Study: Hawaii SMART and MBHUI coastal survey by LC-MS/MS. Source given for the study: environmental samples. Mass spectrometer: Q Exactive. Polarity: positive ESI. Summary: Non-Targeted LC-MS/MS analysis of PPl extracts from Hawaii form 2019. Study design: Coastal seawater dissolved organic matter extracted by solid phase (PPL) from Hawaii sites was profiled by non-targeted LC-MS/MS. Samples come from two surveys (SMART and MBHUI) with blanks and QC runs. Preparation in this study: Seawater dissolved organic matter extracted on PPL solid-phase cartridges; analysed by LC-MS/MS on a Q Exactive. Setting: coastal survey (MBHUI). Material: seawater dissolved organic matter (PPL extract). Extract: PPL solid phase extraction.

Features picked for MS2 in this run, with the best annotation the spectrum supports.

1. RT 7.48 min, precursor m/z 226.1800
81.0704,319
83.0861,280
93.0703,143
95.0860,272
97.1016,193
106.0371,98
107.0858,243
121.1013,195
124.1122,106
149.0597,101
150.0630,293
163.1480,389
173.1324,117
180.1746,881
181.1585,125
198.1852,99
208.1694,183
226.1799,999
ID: Composition C13H24NO2+; not identified further. (p = 1.00).
Peak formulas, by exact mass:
- 226.1799 = precursor
- 208.1694 = C13H22NO+ (H2O lost)
- 198.1852 = C12H24NO+ (CO lost)
- 181.1585 = C12H21O+ (CH3NO lost)
- 180.1746 = C12H22N+ (CH2O2 lost)
- 173.1324 = C13H17+ (2 H2O + NH3 lost)
- 163.1480 = C12H19+ (CH5NO2 lost)
- 124.1122 = C8H14N+
- 121.1013 = C9H13+
- 107.0858 = C8H11+
- 97.1016 = C7H13+
- 95.0860 = C7H11+
- 93.0703 = C7H9+
- 83.0861 = C6H11+
- 81.0704 = C6H9+
Candidates, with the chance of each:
- 13-amino-13-oxotridecanoic acid, NC(=O)CCCCCCCCCCCC(=O)O as [M+H-H2O]+ (in silico) (0.09)
- azacyclotetradecane-2,14-dione, O=C1CCCCCCCCCCCC(=O)N1 as [M+H]+ (0.03)
- 12-(methylamino)-12-oxododecanoic acid, CNC(=O)CCCCCCCCCCC(=O)O as [M+H-H2O]+ (0.03)
- not listed (0.85)

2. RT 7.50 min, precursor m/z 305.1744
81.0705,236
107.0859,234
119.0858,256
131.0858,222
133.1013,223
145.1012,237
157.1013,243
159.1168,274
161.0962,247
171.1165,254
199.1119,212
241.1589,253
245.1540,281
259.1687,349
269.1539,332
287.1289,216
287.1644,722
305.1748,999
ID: Composition C18H25O4+; not identified further. (p = 1.00).
Peak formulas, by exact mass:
- 305.1748 = precursor
- 287.1644 = C18H23O3+ (H2O lost)
- 269.1539 = C18H21O2+ (2 H2O lost)
- 245.1540 = C16H21O2+ (C2H4O2 lost)
- 241.1589 = C17H21O+ (CH2O2 + H2O lost)
- 199.1119 = C14H15O+
- 171.1165 = C13H15+
- 161.0962 = C11H13O+
- 159.1168 = C12H15+
- 157.1013 = C12H13+
- 145.1012 = C11H13+
- 133.1013 = C10H13+
- 131.0858 = C10H11+
- 119.0858 = C9H11+
- 107.0859 = C8H11+
- 81.0705 = C6H9+

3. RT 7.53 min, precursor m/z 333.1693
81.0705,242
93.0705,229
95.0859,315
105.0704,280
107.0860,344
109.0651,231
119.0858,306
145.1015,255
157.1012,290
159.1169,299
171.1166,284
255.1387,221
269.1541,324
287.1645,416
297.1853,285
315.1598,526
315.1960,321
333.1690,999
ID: Composition C19H25O5+; not identified further. (p = 1.00).
Peak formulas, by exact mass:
- 333.1690 = precursor
- 315.1598 = C19H23O4+ (H2O lost)
- 287.1645 = C18H23O3+ (CH2O2 lost)
- 269.1541 = C18H21O2+ (CH2O2 + H2O lost)
- 255.1387 = C17H19O2+ (C2H6O3 lost)
- 171.1166 = C13H15+
- 159.1169 = C12H15+
- 157.1012 = C12H13+
- 145.1015 = C11H13+
- 119.0858 = C9H11+
- 109.0651 = C7H9O+
- 107.0860 = C8H11+
- 105.0704 = C8H9+
- 95.0859 = C7H11+
- 93.0705 = C7H9+
- 81.0705 = C6H9+

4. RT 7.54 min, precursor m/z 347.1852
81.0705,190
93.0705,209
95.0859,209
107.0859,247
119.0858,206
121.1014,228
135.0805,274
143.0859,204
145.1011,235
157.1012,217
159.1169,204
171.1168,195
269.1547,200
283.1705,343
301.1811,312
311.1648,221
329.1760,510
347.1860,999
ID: Composition C20H27O5+; not identified further. (p = 1.00).
Peak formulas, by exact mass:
- 347.1860 = precursor
- 329.1760 = C20H25O4+ (H2O lost)
- 311.1648 = C20H23O3+ (2 H2O lost)
- 301.1811 = C19H25O3+ (CH2O2 lost)
- 283.1705 = C19H23O2+ (CH2O2 + H2O lost)
- 269.1547 = C18H21O2+ (C2H6O3 lost)
- 171.1168 = C13H15+
- 159.1169 = C12H15+
- 157.1012 = C12H13+
- 145.1011 = C11H13+
- 143.0859 = C11H11+
- 135.0805 = C9H11O+
- 121.1014 = C9H13+
- 119.0858 = C9H11+
- 107.0859 = C8H11+
- 95.0859 = C7H11+
- 93.0705 = C7H9+
- 81.0705 = C6H9+

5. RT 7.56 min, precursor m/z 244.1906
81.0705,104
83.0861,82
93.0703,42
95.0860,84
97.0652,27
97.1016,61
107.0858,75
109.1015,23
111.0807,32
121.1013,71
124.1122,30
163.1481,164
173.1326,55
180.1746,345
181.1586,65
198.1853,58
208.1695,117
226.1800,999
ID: Ion C13H26NO3+, likely [M+H]+ of C13H25NO3; structure open. Likely class: Fatty Acyls. (p = 0.99).
Peak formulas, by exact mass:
- 226.1800 = C13H24NO2+ (H2O lost)
- 208.1695 = C13H22NO+ (2 H2O lost)
- 198.1853 = C12H24NO+ (CH2O2 lost)
- 181.1586 = C12H21O+ (CH5NO2 lost)
- 180.1746 = C12H22N+ (CH2O2 + H2O lost)
- 173.1326 = C13H17+ (H9NO3 lost)
- 163.1481 = C12H19+ (CH7NO3 lost)
- 121.1013 = C9H13+
- 107.0858 = C8H11+
- 97.1016 = C7H13+
- 95.0860 = C7H11+
- 93.0703 = C7H9+
- 83.0861 = C6H11+
- 81.0705 = C6H9+
Candidates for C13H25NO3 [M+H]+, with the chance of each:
- 13-amino-13-oxotridecanoic acid, NC(=O)CCCCCCCCCCCC(=O)O (in silico) (0.21)
- not listed (0.79)

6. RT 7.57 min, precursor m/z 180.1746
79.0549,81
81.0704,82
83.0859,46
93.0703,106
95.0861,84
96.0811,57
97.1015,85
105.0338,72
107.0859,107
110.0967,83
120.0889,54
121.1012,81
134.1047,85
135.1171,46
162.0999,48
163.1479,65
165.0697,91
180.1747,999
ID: Composition C12H22N+; not identified further. Possibly formed in the source. (p = 1.00).
Peak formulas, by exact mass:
- 180.1747 = precursor
- 163.1479 = C12H19+ (NH3 lost)
- 135.1171 = C10H15+ (C2H7N lost)
- 121.1012 = C9H13+ (C3H9N lost)
- 110.0967 = C7H12N+ (C5H10 lost)
- 107.0859 = C8H11+ (C4H11N lost)
- 97.1015 = C7H13+ (C5H9N lost)
- 96.0811 = C6H10N+ (C6H12 lost)
- 95.0861 = C7H11+ (C5H11N lost)
- 93.0703 = C7H9+ (C5H13N lost)
- 83.0859 = C6H11+ (C6H11N lost)
- 81.0704 = C6H9+ (C6H13N lost)
- 79.0549 = C6H7+

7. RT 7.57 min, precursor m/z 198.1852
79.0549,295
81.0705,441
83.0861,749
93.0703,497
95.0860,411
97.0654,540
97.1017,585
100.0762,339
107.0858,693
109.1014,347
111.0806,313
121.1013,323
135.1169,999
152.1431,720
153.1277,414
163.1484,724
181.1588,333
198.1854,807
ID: Composition C12H24NO+; not identified further. (p = 1.00).
Peak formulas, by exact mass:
- 198.1854 = precursor
- 181.1588 = C12H21O+ (NH3 lost)
- 163.1484 = C12H19+ (H2O + NH3 lost)
- 153.1277 = C10H17O+ (C2H7N lost)
- 152.1431 = C10H18N+ (C2H6O lost)
- 135.1169 = C10H15+ (C2H9NO lost)
- 121.1013 = C9H13+ (C3H11NO lost)
- 111.0806 = C7H11O+ (C5H13N lost)
- 109.1014 = C8H13+ (C4H11NO lost)
- 107.0858 = C8H11+ (C4H13NO lost)
- 100.0762 = C5H10NO+ (C7H14 lost)
- 97.1017 = C7H13+
- 97.0654 = C6H9O+
- 95.0860 = C7H11+
- 93.0703 = C7H9+
- 83.0861 = C6H11+
- 81.0705 = C6H9+
- 79.0549 = C6H7+

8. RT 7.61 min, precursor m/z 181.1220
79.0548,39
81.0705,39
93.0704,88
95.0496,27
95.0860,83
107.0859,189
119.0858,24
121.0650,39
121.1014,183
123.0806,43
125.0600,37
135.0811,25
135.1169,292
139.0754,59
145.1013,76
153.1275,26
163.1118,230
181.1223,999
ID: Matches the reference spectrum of Dihydroactinidiolide. Formula C11H16O2, ion [M+H]+, structure CC1(C)CCCC2(C)OC(=O)C=C12. Regioisomers cannot be ruled out by MS2. Compound class: Benzofurans.
Peak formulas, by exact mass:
- 181.1223 = precursor
- 163.1118 = C11H15O+ (H2O lost)
- 153.1275 = C10H17O+ (CO lost)
- 145.1013 = C11H13+ (2 H2O lost)
- 139.0754 = C8H11O2+ (C3H6 lost)
- 135.1169 = C10H15+ (CH2O2 lost)
- 125.0600 = C7H9O2+ (C4H8 lost)
- 123.0806 = C8H11O+ (C3H6O lost)
- 121.1014 = C9H13+ (C2H4O2 lost)
- 121.0650 = C8H9O+ (C3H8O lost)
- 119.0858 = C9H11+ (C2H6O2 lost)
- 107.0859 = C8H11+ (C3H6O2 lost)
- 95.0860 = C7H11+ (C4H6O2 lost)
- 93.0704 = C7H9+ (C4H8O2 lost)
- 81.0705 = C6H9+
- 79.0548 = C6H7+

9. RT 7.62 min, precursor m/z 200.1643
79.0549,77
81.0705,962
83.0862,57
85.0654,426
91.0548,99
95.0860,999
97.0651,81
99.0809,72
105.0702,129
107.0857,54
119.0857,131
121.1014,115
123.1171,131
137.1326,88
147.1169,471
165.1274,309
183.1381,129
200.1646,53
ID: Composition C11H22NO2+; not identified further. (p = 0.96).
Peak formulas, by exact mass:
- 200.1646 = precursor
- 183.1381 = C11H19O2+ (NH3 lost)
- 165.1274 = C11H17O+ (H2O + NH3 lost)
- 147.1169 = C11H15+ (2 H2O + NH3 lost)
- 137.1326 = C10H17+ (CH5NO2 lost)
- 123.1171 = C9H15+ (C2H7NO2 lost)
- 121.1014 = C9H13+ (C2H9NO2 lost)
- 119.0857 = C9H11+ (C2H11NO2 lost)
- 107.0857 = C8H11+ (C3H11NO2 lost)
- 105.0702 = C8H9+ (C3H13NO2 lost)
- 99.0809 = C6H11O+
- 97.0651 = C6H9O+
- 95.0860 = C7H11+
- 91.0548 = C7H7+
- 85.0654 = C5H9O+
- 83.0862 = C6H11+
- 81.0705 = C6H9+
- 79.0549 = C6H7+

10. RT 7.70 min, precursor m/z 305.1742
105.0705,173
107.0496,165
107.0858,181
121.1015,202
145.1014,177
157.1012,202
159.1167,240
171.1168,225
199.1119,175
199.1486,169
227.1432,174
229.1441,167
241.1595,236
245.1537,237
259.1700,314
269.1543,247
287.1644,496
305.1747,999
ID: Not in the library, but it fragments like parthenolide (C=C1C(=O)OC2C1CCC(C)=CCCC1(C)OC21) offset by +56.0262 = +C3H4O. So [M+H]+ of C18H24O4. The scaffold is a hypothesis.
Peak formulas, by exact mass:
- 305.1747 = precursor
- 287.1644 = C18H23O3+ (H2O lost)
- 269.1543 = C18H21O2+ (2 H2O lost)
- 259.1700 = C17H23O2+ (CH2O2 lost)
- 245.1537 = C16H21O2+ (C2H4O2 lost)
- 241.1595 = C17H21O+ (CH2O2 + H2O lost)
- 227.1432 = C16H19O+ (C2H6O3 lost)
- 199.1119 = C14H15O+
- 171.1168 = C13H15+
- 159.1167 = C12H15+
- 157.1012 = C12H13+
- 145.1014 = C11H13+
- 121.1015 = C9H13+
- 107.0858 = C8H11+
- 105.0705 = C8H9+

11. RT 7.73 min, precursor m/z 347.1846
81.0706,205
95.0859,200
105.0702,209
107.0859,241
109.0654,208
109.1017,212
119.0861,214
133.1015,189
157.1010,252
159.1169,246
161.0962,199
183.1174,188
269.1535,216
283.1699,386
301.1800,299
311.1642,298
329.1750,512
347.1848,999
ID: Composition C20H27O5+; not identified further. (p = 0.99).
Peak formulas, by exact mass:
- 347.1848 = precursor
- 329.1750 = C20H25O4+ (H2O lost)
- 311.1642 = C20H23O3+ (2 H2O lost)
- 301.1800 = C19H25O3+ (CH2O2 lost)
- 283.1699 = C19H23O2+ (CH2O2 + H2O lost)
- 183.1174 = C14H15+
- 161.0962 = C11H13O+
- 159.1169 = C12H15+
- 157.1010 = C12H13+
- 133.1015 = C10H13+
- 119.0861 = C9H11+
- 109.1017 = C8H13+
- 109.0654 = C7H9O+
- 107.0859 = C8H11+
- 105.0702 = C8H9+
- 95.0859 = C7H11+
- 81.0706 = C6H9+

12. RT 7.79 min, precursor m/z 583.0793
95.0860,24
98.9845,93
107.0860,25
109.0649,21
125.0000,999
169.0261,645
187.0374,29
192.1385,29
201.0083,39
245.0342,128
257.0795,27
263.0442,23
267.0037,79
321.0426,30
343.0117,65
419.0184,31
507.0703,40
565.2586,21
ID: Unknown.

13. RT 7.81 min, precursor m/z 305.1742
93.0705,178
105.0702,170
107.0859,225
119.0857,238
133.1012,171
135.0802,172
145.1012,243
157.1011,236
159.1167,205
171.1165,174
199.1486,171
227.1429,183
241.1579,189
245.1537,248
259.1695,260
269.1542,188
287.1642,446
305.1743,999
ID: Composition C18H25O4+; not identified further. (p = 1.00).
Peak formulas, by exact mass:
- 305.1743 = precursor
- 287.1642 = C18H23O3+ (H2O lost)
- 269.1542 = C18H21O2+ (2 H2O lost)
- 259.1695 = C17H23O2+ (CH2O2 lost)
- 245.1537 = C16H21O2+ (C2H4O2 lost)
- 227.1429 = C16H19O+ (C2H6O3 lost)
- 199.1486 = C15H19+
- 171.1165 = C13H15+
- 159.1167 = C12H15+
- 157.1011 = C12H13+
- 145.1012 = C11H13+
- 135.0802 = C9H11O+
- 133.1012 = C10H13+
- 119.0857 = C9H11+
- 107.0859 = C8H11+
- 105.0702 = C8H9+
- 93.0705 = C7H9+

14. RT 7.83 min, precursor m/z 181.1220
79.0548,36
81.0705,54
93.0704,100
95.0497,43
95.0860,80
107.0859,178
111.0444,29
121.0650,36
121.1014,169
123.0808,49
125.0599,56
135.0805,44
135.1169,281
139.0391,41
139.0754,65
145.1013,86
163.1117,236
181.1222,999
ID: Dihydroactinidiolide, C11H16O2, [M+H]+, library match (level 2). SMILES CC1(C)CCCC2(C)OC(=O)C=C12. Compound class: Organoheterocyclic compounds > Benzofurans.
Peak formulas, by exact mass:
- 181.1222 = precursor
- 163.1117 = C11H15O+ (H2O lost)
- 145.1013 = C11H13+ (2 H2O lost)
- 139.0754 = C8H11O2+ (C3H6 lost)
- 135.1169 = C10H15+ (CH2O2 lost)
- 125.0599 = C7H9O2+ (C4H8 lost)
- 123.0808 = C8H11O+ (C3H6O lost)
- 121.1014 = C9H13+ (C2H4O2 lost)
- 121.0650 = C8H9O+ (C3H8O lost)
- 111.0444 = C6H7O2+ (C5H10 lost)
- 107.0859 = C8H11+ (C3H6O2 lost)
- 95.0860 = C7H11+ (C4H6O2 lost)
- 93.0704 = C7H9+ (C4H8O2 lost)
- 81.0705 = C6H9+
- 79.0548 = C6H7+

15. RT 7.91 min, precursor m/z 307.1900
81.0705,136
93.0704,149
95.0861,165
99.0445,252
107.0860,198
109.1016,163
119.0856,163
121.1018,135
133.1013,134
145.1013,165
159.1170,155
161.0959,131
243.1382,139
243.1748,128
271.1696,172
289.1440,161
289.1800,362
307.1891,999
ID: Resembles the [M+H]+ spectrum of parthenolide (C=C1C(=O)OC2C1CCC(C)=CCCC1(C)OC21, m/z 249.1485); the precursor differs by +C3H6O. That gives C18H26O4 ([M+H]+). The scaffold is a hypothesis.
Peak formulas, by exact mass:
- 307.1891 = precursor
- 289.1800 = C18H25O3+ (H2O lost)
- 271.1696 = C18H23O2+ (2 H2O lost)
- 243.1748 = C17H23O+ (CH2O2 + H2O lost)
- 161.0959 = C11H13O+
- 159.1170 = C12H15+
- 145.1013 = C11H13+
- 133.1013 = C10H13+
- 121.1018 = C9H13+
- 119.0856 = C9H11+
- 109.1016 = C8H13+
- 107.0860 = C8H11+
- 95.0861 = C7H11+
- 93.0704 = C7H9+
- 81.0705 = C6H9+

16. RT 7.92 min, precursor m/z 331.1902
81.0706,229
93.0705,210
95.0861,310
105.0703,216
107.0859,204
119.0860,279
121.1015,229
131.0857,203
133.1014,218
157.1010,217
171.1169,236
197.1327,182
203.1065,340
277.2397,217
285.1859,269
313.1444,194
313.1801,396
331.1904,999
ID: Composition C20H27O4+; not identified further. (p = 0.99).
Peak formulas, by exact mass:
- 331.1904 = precursor
- 313.1801 = C20H25O3+ (H2O lost)
- 285.1859 = C19H25O2+ (CH2O2 lost)
- 203.1065 = C13H15O2+
- 197.1327 = C15H17+
- 171.1169 = C13H15+
- 157.1010 = C12H13+
- 133.1014 = C10H13+
- 131.0857 = C10H11+
- 121.1015 = C9H13+
- 119.0860 = C9H11+
- 107.0859 = C8H11+
- 105.0703 = C8H9+
- 95.0861 = C7H11+
- 93.0705 = C7H9+
- 81.0706 = C6H9+

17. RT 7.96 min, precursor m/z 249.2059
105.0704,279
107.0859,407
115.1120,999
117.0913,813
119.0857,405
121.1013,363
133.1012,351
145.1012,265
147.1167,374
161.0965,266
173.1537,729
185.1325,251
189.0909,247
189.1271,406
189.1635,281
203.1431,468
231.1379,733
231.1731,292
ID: Ion C13H29O4+, likely [M+H]+ of C13H28O4; structure open. Likely class: Organooxygen compounds. (p = 0.95).
Peak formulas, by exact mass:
- 173.1537 = C10H21O2+ (C3H8O2 lost)
- 147.1167 = C11H15+
- 133.1012 = C10H13+
- 121.1013 = C9H13+
- 119.0857 = C9H11+
- 117.0913 = C6H13O2+
- 115.1120 = C7H15O+
- 107.0859 = C8H11+
- 105.0704 = C8H9+

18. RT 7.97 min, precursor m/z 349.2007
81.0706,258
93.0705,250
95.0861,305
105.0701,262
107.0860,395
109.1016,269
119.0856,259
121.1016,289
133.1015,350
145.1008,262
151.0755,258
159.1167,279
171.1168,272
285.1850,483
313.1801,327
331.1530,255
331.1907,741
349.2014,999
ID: Ion C20H29O5+, likely [M+H]+ of C20H28O5; structure open. (p = 0.88).
Peak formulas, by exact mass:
- 349.2014 = precursor
- 331.1907 = C20H27O4+ (H2O lost)
- 313.1801 = C20H25O3+ (2 H2O lost)
- 285.1850 = C19H25O2+ (CH2O2 + H2O lost)
- 171.1168 = C13H15+
- 159.1167 = C12H15+
- 151.0755 = C9H11O2+
- 145.1008 = C11H13+
- 133.1015 = C10H13+
- 121.1016 = C9H13+
- 119.0856 = C9H11+
- 109.1016 = C8H13+
- 107.0860 = C8H11+
- 105.0701 = C8H9+
- 95.0861 = C7H11+
- 93.0705 = C7H9+
- 81.0706 = C6H9+

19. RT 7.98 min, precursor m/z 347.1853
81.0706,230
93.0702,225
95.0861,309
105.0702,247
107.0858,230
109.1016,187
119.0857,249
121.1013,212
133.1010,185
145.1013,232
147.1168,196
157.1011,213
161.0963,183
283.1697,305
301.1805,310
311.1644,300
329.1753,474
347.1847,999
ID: Composition C20H27O5+; not identified further. (p = 1.00).
Peak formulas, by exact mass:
- 347.1847 = precursor
- 329.1753 = C20H25O4+ (H2O lost)
- 311.1644 = C20H23O3+ (2 H2O lost)
- 301.1805 = C19H25O3+ (CH2O2 lost)
- 283.1697 = C19H23O2+ (CH2O2 + H2O lost)
- 161.0963 = C11H13O+
- 157.1011 = C12H13+
- 147.1168 = C11H15+
- 145.1013 = C11H13+
- 133.1010 = C10H13+
- 121.1013 = C9H13+
- 119.0857 = C9H11+
- 109.1016 = C8H13+
- 107.0858 = C8H11+
- 105.0702 = C8H9+
- 95.0861 = C7H11+
- 93.0702 = C7H9+
- 81.0706 = C6H9+

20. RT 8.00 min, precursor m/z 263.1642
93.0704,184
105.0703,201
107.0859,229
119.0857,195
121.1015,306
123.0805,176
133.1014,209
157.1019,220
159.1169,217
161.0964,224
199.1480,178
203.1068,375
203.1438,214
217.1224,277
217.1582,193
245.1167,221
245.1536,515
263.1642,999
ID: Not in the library, but it fragments like parthenolide (C=C1C(=O)OC2C1CCC(C)=CCCC1(C)OC21) offset by +14.0157 = +CH2. So [M+H]+ of C16H22O3. Most simply one more CH2 (methylated form or homolog), position undetermined. The link is tentative.
Peak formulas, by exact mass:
- 263.1642 = precursor
- 245.1536 = C16H21O2+ (H2O lost)
- 217.1224 = C14H17O2+ (C2H6O lost)
- 203.1438 = C14H19O+ (C2H4O2 lost)
- 203.1068 = C13H15O2+ (C3H8O lost)
- 199.1480 = C15H19+ (CH2O2 + H2O lost)
- 161.0964 = C11H13O+
- 159.1169 = C12H15+
- 157.1019 = C12H13+
- 133.1014 = C10H13+
- 123.0805 = C8H11O+
- 121.1015 = C9H13+
- 119.0857 = C9H11+
- 107.0859 = C8H11+
- 105.0703 = C8H9+
- 93.0704 = C7H9+

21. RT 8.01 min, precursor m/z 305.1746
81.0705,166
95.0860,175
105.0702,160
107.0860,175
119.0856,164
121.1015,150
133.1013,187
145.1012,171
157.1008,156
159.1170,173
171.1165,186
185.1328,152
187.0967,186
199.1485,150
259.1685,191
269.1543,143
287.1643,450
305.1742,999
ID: Composition C18H25O4+; not identified further. (p = 0.99).
Peak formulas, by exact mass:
- 305.1742 = precursor
- 287.1643 = C18H23O3+ (H2O lost)
- 269.1543 = C18H21O2+ (2 H2O lost)
- 199.1485 = C15H19+
- 187.0967 = C9H15O4+
- 185.1328 = C14H17+
- 171.1165 = C13H15+
- 159.1170 = C12H15+
- 157.1008 = C12H13+
- 145.1012 = C11H13+
- 133.1013 = C10H13+
- 121.1015 = C9H13+
- 119.0856 = C9H11+
- 107.0860 = C8H11+
- 105.0702 = C8H9+
- 95.0860 = C7H11+
- 81.0705 = C6H9+
Candidates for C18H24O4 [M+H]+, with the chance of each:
- C=C1CCC(C2CC(=O)OC2=O)C(=O)CCC2C1CC2(C)C (0.15)
- not listed (0.85)

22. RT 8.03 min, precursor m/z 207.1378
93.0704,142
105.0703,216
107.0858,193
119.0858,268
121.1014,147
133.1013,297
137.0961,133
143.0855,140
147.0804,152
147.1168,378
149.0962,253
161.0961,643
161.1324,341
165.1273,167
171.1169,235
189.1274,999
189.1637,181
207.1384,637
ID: Composition C13H19O2+; not identified further. (p = 1.00).
Peak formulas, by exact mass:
- 207.1384 = precursor
- 189.1274 = C13H17O+ (H2O lost)
- 171.1169 = C13H15+ (2 H2O lost)
- 165.1273 = C11H17O+ (C2H2O lost)
- 161.1324 = C12H17+ (CH2O2 lost)
- 161.0961 = C11H13O+ (C2H6O lost)
- 149.0962 = C10H13O+ (C3H6O lost)
- 147.1168 = C11H15+ (C2H4O2 lost)
- 147.0804 = C10H11O+ (C3H8O lost)
- 143.0855 = C11H11+ (C2H8O2 lost)
- 137.0961 = C9H13O+ (C4H6O lost)
- 133.1013 = C10H13+ (C3H6O2 lost)
- 121.1014 = C9H13+ (C4H6O2 lost)
- 119.0858 = C9H11+ (C4H8O2 lost)
- 107.0858 = C8H11+
- 105.0703 = C8H9+
- 93.0704 = C7H9+

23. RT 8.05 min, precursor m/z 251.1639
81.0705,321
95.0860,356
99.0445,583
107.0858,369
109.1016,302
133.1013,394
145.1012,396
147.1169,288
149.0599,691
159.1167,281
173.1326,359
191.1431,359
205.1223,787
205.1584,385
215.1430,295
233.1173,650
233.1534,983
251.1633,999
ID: No annotation.

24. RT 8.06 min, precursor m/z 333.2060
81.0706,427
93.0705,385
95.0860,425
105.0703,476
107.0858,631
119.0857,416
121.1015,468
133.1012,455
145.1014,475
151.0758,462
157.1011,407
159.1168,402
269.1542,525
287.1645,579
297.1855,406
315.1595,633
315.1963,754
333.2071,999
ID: Composition C20H29O4+; not identified further. (p = 1.00).
Peak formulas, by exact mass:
- 333.2071 = precursor
- 315.1963 = C20H27O3+ (H2O lost)
- 297.1855 = C20H25O2+ (2 H2O lost)
- 287.1645 = C18H23O3+ (C2H6O lost)
- 269.1542 = C18H21O2+ (C2H8O2 lost)
- 159.1168 = C12H15+
- 157.1011 = C12H13+
- 151.0758 = C9H11O2+
- 145.1014 = C11H13+
- 133.1012 = C10H13+
- 121.1015 = C9H13+
- 119.0857 = C9H11+
- 107.0858 = C8H11+
- 105.0703 = C8H9+
- 95.0860 = C7H11+
- 93.0705 = C7H9+
- 81.0706 = C6H9+

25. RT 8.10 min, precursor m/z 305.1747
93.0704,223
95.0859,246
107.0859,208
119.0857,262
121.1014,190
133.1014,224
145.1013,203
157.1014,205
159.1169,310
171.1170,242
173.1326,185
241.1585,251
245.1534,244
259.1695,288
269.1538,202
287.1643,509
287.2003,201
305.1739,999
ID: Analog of parthenolide (C=C1C(=O)OC2C1CCC(C)=CCCC1(C)OC21); mass difference +56.0262, +C3H4O. So [M+H]+ of C18H24O4. The link is tentative.
Peak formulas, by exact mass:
- 305.1739 = precursor
- 287.1643 = C18H23O3+ (H2O lost)
- 269.1538 = C18H21O2+ (2 H2O lost)
- 259.1695 = C17H23O2+ (CH2O2 lost)
- 171.1170 = C13H15+
- 159.1169 = C12H15+
- 157.1014 = C12H13+
- 145.1013 = C11H13+
- 133.1014 = C10H13+
- 121.1014 = C9H13+
- 119.0857 = C9H11+
- 107.0859 = C8H11+
- 95.0859 = C7H11+
- 93.0704 = C7H9+

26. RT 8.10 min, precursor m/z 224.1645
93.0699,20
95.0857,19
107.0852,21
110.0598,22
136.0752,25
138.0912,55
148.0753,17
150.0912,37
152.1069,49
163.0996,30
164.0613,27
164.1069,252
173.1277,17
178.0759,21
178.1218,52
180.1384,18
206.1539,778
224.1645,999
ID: Composition C13H22NO2+; not identified further. (p = 1.00).
Peak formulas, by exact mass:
- 224.1645 = precursor
- 206.1539 = C13H20NO+ (H2O lost)
- 164.1069 = C10H14NO+ (C3H8O lost)
- 152.1069 = C9H14NO+ (C4H8O lost)
- 150.0912 = C9H12NO+ (C4H10O lost)
- 138.0912 = C8H12NO+ (C5H10O lost)

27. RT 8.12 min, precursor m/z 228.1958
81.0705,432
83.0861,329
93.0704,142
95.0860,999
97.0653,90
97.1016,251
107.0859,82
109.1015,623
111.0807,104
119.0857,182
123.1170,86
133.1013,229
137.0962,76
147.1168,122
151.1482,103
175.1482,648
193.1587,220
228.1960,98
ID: Composition C13H26NO2+; not identified further. Likely class: Fatty Acyls. (p = 1.00).
Peak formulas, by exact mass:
- 228.1960 = precursor
- 193.1587 = C13H21O+ (H2O + NH3 lost)
- 175.1482 = C13H19+ (2 H2O + NH3 lost)
- 151.1482 = C11H19+ (C2H7NO2 lost)
- 147.1168 = C11H15+ (C2H11NO2 lost)
- 133.1013 = C10H13+ (C3H13NO2 lost)
- 123.1170 = C9H15+
- 119.0857 = C9H11+
- 111.0807 = C7H11O+
- 109.1015 = C8H13+
- 107.0859 = C8H11+
- 97.1016 = C7H13+
- 97.0653 = C6H9O+
- 95.0860 = C7H11+
- 93.0704 = C7H9+
- 83.0861 = C6H11+
- 81.0705 = C6H9+

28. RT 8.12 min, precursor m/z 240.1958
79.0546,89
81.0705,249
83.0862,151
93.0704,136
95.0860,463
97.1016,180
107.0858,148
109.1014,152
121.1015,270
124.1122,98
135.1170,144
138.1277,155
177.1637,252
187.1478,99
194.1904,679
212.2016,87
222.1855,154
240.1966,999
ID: Composition C14H26NO2+; not identified further. (p = 1.00).
Peak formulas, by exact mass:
- 240.1966 = precursor
- 222.1855 = C14H24NO+ (H2O lost)
- 212.2016 = C13H26NO+ (CO lost)
- 194.1904 = C13H24N+ (CH2O2 lost)
- 177.1637 = C13H21+ (CH5NO2 lost)
- 138.1277 = C9H16N+
- 135.1170 = C10H15+
- 124.1122 = C8H14N+
- 121.1015 = C9H13+
- 109.1014 = C8H13+
- 107.0858 = C8H11+
- 97.1016 = C7H13+
- 95.0860 = C7H11+
- 93.0704 = C7H9+
- 83.0862 = C6H11+
- 81.0705 = C6H9+
- 79.0546 = C6H7+
Candidates, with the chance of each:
- 14-amino-14-oxotetradecanoic acid, NC(=O)CCCCCCCCCCCCC(=O)O as [M+H-H2O]+ (in silico) (0.11)
- azacyclopentadecane-2,15-dione, O=C1CCCCCCCCCCCCC(=O)N1 as [M+H]+ (0.09)
- 13-cyanotridecanoic acid, N#CCCCCCCCCCCCCC(=O)O as [M+H]+ (0.05)
- not listed (0.75)

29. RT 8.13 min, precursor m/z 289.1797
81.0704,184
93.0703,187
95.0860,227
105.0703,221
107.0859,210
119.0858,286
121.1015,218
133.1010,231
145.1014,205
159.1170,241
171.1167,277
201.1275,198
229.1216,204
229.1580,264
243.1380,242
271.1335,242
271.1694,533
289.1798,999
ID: Composition C18H25O3+; not identified further. (p = 1.00).
Peak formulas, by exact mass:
- 289.1798 = precursor
- 271.1694 = C18H23O2+ (H2O lost)
- 243.1380 = C16H19O2+ (C2H6O lost)
- 201.1275 = C14H17O+ (C4H8O2 lost)
- 171.1167 = C13H15+
- 159.1170 = C12H15+
- 145.1014 = C11H13+
- 133.1010 = C10H13+
- 121.1015 = C9H13+
- 119.0858 = C9H11+
- 107.0859 = C8H11+
- 105.0703 = C8H9+
- 95.0860 = C7H11+
- 93.0703 = C7H9+
- 81.0704 = C6H9+
